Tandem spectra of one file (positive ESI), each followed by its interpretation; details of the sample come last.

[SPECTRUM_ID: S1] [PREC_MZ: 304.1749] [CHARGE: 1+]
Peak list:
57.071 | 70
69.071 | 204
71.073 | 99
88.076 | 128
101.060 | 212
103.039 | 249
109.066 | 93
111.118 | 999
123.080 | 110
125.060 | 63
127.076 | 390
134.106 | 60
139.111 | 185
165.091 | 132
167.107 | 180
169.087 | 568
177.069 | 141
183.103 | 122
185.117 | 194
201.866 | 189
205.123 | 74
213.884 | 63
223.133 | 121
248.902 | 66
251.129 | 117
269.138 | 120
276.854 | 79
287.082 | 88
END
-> C14H26NO6+; most likely C14H22O6 as [M+NH4]+. No structure assigned. Confidence 0.94. It comes off at 407 s. Collision energy 30.
Annotated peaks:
- 57.071 = C4H9+
- 69.071 = C5H9+
- 101.060 = C5H9O2+
- 103.039 = C4H7O3+
- 109.066 = C7H9O+ loss of C7H17NO5
- 111.118 = C8H15+ loss of C6H11NO6
- 123.080 = C8H11O+ loss of C6H15NO5
- 125.060 = C7H9O2+ loss of C7H17NO4
- 127.076 = C7H11O2+ loss of C7H15NO4
- 139.111 = C9H15O+ loss of C5H11NO5
- 165.091 = C10H13O2+ loss of C4H13NO4
- 167.107 = C10H15O2+ loss of C4H11NO4
- 169.087 = C9H13O3+ loss of C5H13NO3
- 183.103 = C10H15O3+ loss of C4H11NO3
- 205.123 = C13H17O2+ loss of CH9NO4
- 223.133 = C13H19O3+ loss of CH7NO3
- 251.129 = C14H19O4+ loss of 2 H2O + NH3

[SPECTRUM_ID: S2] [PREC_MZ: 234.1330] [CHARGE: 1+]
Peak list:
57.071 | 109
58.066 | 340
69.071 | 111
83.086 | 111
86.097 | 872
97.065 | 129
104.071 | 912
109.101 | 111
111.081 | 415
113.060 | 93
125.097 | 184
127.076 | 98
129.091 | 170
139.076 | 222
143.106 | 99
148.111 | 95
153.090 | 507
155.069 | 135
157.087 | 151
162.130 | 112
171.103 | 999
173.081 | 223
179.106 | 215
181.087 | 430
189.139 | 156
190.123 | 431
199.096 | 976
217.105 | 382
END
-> The ion is C10H20NO5+. Confidence 1.00. It comes off at 408 s. Collision energy 30.
Annotated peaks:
- 57.071 = C4H9+ loss of C6H11NO5
- 69.071 = C5H9+ loss of C5H11NO5
- 83.086 = C6H11+ loss of C4H9NO5
- 97.065 = C6H9O+ loss of C4H11NO4
- 109.101 = C8H13+ loss of C2H7NO5
- 111.081 = C7H11O+ loss of C3H9NO4
- 113.060 = C6H9O2+ loss of C4H11NO3
- 125.097 = C8H13O+ loss of C2H7NO4
- 127.076 = C7H11O2+ loss of C3H9NO3
- 129.091 = C7H13O2+ loss of C3H7NO3
- 139.076 = C8H11O2+ loss of C2H9NO3
- 157.087 = C8H13O3+ loss of C2H7NO2
- 171.103 = C9H15O3+ loss of CH5NO2
- 173.081 = C8H13O4+ loss of C2H7NO
- 181.087 = C10H13O3+ loss of 2 H2O + NH3

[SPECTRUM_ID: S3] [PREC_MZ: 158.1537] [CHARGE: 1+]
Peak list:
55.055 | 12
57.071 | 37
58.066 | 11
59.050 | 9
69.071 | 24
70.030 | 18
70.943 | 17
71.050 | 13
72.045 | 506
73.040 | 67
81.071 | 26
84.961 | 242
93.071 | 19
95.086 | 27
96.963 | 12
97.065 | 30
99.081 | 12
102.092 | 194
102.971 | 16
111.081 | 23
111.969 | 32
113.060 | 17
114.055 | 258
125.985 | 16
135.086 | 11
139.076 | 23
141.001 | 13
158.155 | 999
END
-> C9H20NO+; most likely C9H19NO as [M+H]+. No structure assigned. Confidence 0.91. It comes off at 408 s. Collision energy 30.
Annotated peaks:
- 57.071 = C4H9+ loss of C5H11NO
- 69.071 = C5H9+ loss of C4H11NO
- 72.045 = C3H6NO+ loss of C6H14
- 81.071 = C6H9+ loss of C3H11NO
- 95.086 = C7H11+ loss of C2H9NO
- 102.092 = C5H12NO+ loss of C4H8
- 158.155 = C9H20NO+ (precursor)

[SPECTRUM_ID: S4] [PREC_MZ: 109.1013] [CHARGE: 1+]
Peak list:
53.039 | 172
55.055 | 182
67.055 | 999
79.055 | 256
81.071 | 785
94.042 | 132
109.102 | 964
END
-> The ion is C8H13+. Possibly formed in the source. Confidence 1.00. It comes off at 409 s. Collision energy 30.
Annotated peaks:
- 53.039 = C4H5+ loss of C4H8
- 55.055 = C4H7+ loss of C4H6
- 67.055 = C5H7+ loss of C3H6
- 79.055 = C6H7+ loss of C2H6
- 81.071 = C6H9+ loss of C2H4
- 109.102 = C8H13+ (precursor)

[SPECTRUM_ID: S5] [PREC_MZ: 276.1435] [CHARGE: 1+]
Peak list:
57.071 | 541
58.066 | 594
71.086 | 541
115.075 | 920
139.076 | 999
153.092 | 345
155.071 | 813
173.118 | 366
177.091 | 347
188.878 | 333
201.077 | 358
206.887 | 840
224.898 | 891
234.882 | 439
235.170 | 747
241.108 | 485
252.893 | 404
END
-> The ion is C12H22NO6+. Confidence 0.96. It comes off at 409 s. Collision energy 30.
Annotated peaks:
- 57.071 = C4H9+
- 71.086 = C5H11+
- 115.075 = C6H11O2+ loss of C6H11NO4
- 139.076 = C8H11O2+ loss of C4H11NO4
- 153.092 = C9H13O2+ loss of C3H9NO4
- 155.071 = C8H11O3+ loss of C4H11NO3
- 173.118 = C9H17O3+ loss of C3H5NO3
- 177.091 = C11H13O2+ loss of CH9NO4
- 201.077 = C9H13O5+ loss of C3H9NO
- 241.108 = C12H17O5+ loss of H2O + NH3

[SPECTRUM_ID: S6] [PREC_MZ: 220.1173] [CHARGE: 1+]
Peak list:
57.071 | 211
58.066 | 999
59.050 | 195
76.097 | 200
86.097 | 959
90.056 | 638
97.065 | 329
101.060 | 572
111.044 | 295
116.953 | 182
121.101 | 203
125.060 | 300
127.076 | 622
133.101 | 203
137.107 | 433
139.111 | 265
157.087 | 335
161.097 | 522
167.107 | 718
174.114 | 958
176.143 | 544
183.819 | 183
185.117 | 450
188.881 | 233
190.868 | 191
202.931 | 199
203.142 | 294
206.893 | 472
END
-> The ion is C9H18NO5+. Likely class: Carboxylic acids and derivatives. Confidence 0.99. It comes off at 410 s. Collision energy 30.
Annotated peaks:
- 57.071 = C4H9+ loss of C5H9NO5
- 58.066 = C3H8N+ loss of C6H10O5
- 59.050 = C3H7O+ loss of C6H11NO4
- 86.097 = C5H12N+ loss of C4H6O5
- 90.056 = C3H8NO2+ loss of C6H10O3
- 97.065 = C6H9O+ loss of C3H9NO4
- 101.060 = C5H9O2+ loss of C4H9NO3
- 111.044 = C6H7O2+ loss of C3H11NO3
- 125.060 = C7H9O2+ loss of C2H9NO3
- 127.076 = C7H11O2+ loss of C2H7NO3
- 157.087 = C8H13O3+ loss of CH5NO2
- 174.114 = C8H16NO3+ loss of CH2O2

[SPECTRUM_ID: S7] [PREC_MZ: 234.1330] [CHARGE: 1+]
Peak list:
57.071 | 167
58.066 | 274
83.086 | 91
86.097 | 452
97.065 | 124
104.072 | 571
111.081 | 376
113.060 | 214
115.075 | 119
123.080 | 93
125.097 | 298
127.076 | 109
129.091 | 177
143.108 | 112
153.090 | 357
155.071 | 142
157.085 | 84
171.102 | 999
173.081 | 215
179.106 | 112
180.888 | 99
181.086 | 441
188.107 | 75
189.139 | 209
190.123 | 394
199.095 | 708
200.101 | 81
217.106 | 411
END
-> The ion is C10H20NO5+. Confidence 1.00. It comes off at 419 s. Collision energy 30.
Annotated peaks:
- 57.071 = C4H9+ loss of C6H11NO5
- 83.086 = C6H11+ loss of C4H9NO5
- 97.065 = C6H9O+ loss of C4H11NO4
- 111.081 = C7H11O+ loss of C3H9NO4
- 113.060 = C6H9O2+ loss of C4H11NO3
- 115.075 = C6H11O2+ loss of C4H9NO3
- 123.080 = C8H11O+ loss of C2H9NO4
- 125.097 = C8H13O+ loss of C2H7NO4
- 127.076 = C7H11O2+ loss of C3H9NO3
- 129.091 = C7H13O2+ loss of C3H7NO3
- 143.108 = C8H15O2+ loss of C2H5NO3
- 155.071 = C8H11O3+ loss of C2H9NO2
- 171.102 = C9H15O3+ loss of CH5NO2
- 173.081 = C8H13O4+ loss of C2H7NO
- 181.086 = C10H13O3+ loss of 2 H2O + NH3

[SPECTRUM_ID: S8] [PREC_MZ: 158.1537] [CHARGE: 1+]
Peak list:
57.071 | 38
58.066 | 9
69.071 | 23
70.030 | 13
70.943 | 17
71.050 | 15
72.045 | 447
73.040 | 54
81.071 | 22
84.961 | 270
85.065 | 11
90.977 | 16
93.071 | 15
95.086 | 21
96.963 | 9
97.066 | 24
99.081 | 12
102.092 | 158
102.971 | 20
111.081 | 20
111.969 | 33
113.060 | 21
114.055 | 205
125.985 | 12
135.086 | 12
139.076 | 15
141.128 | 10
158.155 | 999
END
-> C9H20NO+; most likely C9H19NO as [M+H]+. No structure assigned. Confidence 0.91. It comes off at 419 s. Collision energy 30.
Annotated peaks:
- 57.071 = C4H9+ loss of C5H11NO
- 69.071 = C5H9+ loss of C4H11NO
- 72.045 = C3H6NO+ loss of C6H14
- 81.071 = C6H9+ loss of C3H11NO
- 95.086 = C7H11+ loss of C2H9NO
- 102.092 = C5H12NO+ loss of C4H8
- 158.155 = C9H20NO+ (precursor)

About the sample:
Sample origin: Homo sapiens
Acquired on: Agilent 6545 QTOF
Sample: extract: 80% methanol; genotype: control (empty vector); material: breast cancer cells; strain: MDA-MB-231; chromatography: Reversed phase; Agilent InfityLab Poroshell 120 SB-C18 (100 x 2.1mm, 2.7um)
Data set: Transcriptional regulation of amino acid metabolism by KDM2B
